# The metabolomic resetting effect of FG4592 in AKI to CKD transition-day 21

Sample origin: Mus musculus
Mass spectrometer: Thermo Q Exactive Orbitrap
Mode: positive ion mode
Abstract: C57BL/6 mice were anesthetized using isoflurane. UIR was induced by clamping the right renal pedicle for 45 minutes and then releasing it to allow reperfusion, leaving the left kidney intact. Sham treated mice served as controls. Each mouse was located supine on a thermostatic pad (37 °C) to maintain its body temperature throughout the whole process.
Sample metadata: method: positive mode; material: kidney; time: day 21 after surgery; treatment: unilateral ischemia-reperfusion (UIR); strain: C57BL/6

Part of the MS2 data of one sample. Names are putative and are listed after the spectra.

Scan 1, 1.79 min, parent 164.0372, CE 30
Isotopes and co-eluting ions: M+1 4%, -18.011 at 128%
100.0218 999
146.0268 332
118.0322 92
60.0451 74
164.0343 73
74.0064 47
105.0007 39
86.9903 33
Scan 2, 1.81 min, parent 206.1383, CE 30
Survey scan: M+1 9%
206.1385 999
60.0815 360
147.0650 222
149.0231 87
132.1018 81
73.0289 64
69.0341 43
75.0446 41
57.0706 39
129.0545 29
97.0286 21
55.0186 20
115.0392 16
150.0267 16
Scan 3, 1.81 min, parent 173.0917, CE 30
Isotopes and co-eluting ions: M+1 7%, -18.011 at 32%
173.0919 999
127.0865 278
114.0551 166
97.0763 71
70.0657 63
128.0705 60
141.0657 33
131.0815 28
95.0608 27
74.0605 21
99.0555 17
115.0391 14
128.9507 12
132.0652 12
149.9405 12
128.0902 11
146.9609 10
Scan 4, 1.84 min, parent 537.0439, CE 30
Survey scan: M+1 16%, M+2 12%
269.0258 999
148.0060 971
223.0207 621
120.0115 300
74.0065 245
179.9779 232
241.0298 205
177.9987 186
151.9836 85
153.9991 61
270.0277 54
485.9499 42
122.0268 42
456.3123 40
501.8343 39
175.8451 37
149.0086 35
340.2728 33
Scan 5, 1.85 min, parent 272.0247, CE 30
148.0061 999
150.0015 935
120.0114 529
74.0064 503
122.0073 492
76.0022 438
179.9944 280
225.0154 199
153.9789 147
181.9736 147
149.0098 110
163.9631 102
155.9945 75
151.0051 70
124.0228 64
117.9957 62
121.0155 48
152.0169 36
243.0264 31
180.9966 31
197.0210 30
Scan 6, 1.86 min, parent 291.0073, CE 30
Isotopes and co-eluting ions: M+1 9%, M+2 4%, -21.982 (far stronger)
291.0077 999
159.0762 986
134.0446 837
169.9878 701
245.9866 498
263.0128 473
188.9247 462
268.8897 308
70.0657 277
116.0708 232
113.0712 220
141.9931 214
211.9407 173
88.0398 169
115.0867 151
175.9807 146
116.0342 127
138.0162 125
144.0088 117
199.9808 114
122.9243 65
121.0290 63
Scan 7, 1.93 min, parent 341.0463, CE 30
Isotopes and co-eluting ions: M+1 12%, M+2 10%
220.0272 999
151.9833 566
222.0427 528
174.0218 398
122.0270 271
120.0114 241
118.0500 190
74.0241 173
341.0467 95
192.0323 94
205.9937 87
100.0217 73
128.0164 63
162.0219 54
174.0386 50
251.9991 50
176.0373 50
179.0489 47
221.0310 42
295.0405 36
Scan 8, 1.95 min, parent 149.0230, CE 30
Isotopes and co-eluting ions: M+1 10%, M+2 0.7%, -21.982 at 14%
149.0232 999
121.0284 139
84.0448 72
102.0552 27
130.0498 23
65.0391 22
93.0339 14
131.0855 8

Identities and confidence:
1 (164.0372): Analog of 3-hydroxypropionyl glycine (O=C(O)CNC(=O)CCO); mass difference +15.9772, +S -O. Formula C5H9NO3S, [M+H]+. The scaffold is a hypothesis.
Peak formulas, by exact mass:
  146.0268 C5H8NO2S+
  118.0322 C4H8NOS+
  105.0007 C3H5O2S+
  100.0218 C4H6NS+
  86.9903 C3H3OS+
2 (206.1383): Composition C9H20NO4+; not identified further.
Peak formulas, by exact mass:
  206.1385 C9H20NO4+ precursor
  147.0650 C6H11O4+
  132.1018 C6H14NO2+
  129.0545 C6H9O3+
  97.0286 C5H5O2+
  75.0446 C3H7O2+
  73.0289 C3H5O2+
  69.0341 C4H5O+
  60.0815 C3H10N+
  57.0706 C4H9+
  55.0186 C3H3O+
3 (173.0917): Ion C7H13N2O3+, likely [M+H]+ of C7H12N2O3; structure open.
Peak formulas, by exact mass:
  173.0919 C7H13N2O3+ precursor
  141.0657 C6H9N2O2+
  132.0652 C5H10NO3+
  131.0815 C5H11N2O2+
  128.0705 C6H10NO2+
  127.0865 C6H11N2O+
  115.0391 C5H7O3+
  114.0551 C5H8NO2+
  99.0555 C4H7N2O+
  97.0763 C5H9N2+
  95.0608 C5H7N2+
  74.0605 C3H8NO+
  70.0657 C4H8N+
4 (537.0439): No confident match or formula.
5 (272.0247): Unknown.
6 (291.0073): Ion C7H12N2NaO5S2+, likely [M+Na]+ of C7H12N2O5S2; structure open. Class: Carboxylic acids and derivatives. This ion alone may not settle the call.
Peak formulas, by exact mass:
  291.0077 C7H12N2NaO5S2+ precursor
  263.0128 C6H12N2NaO4S2+
  245.9866 C6H9NNaO4S2+
  199.9808 C5H7NNaO2S2+
  175.9807 C3H7NNaO2S2+
  169.9878 C4H5NNaO3S+
  159.0762 C6H11N2O3+
  144.0088 C3H7NNaO2S+
  141.9931 C3H5NNaO2S+
  138.0162 C4H5NNaO3+
  134.0446 C4H8NO4+
  121.0290 C7H5O2+
  116.0708 C5H10NO2+
  116.0342 C4H6NO3+
  115.0867 C5H11N2O+
  113.0712 C5H9N2O+
  88.0398 C3H6NO2+
  70.0657 C4H8N+
7 (341.0463): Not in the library, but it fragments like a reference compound (CC(NC(CSSCC(N)C(=O)O)C(=O)O)C(=O)O) offset by +27.9949 = +CO. Ion C10H17N2O7S2+, neutral C10H16N2O7S2. The formula is firmer than the structure.
Peak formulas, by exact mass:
  341.0467 C10H17N2O7S2+ precursor
  251.9991 C7H10NO5S2+
  222.0427 C7H12NO5S+
  220.0272 C7H10NO5S+
  192.0323 C6H10NO4S+
  176.0373 C6H10NO3S+
  174.0218 C6H8NO3S+
  128.0164 C5H6NOS+
  122.0270 C3H8NO2S+
  120.0114 C3H6NO2S+
  118.0500 C4H8NO3+
  100.0217 C4H6NS+
  74.0241 C2H4NO2+
8 (149.0230): Composition C8H5O3+; not identified further.
Peak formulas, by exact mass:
  149.0232 C8H5O3+ precursor
  121.0284 C7H5O2+
  93.0339 C6H5O+
  65.0391 C5H5+
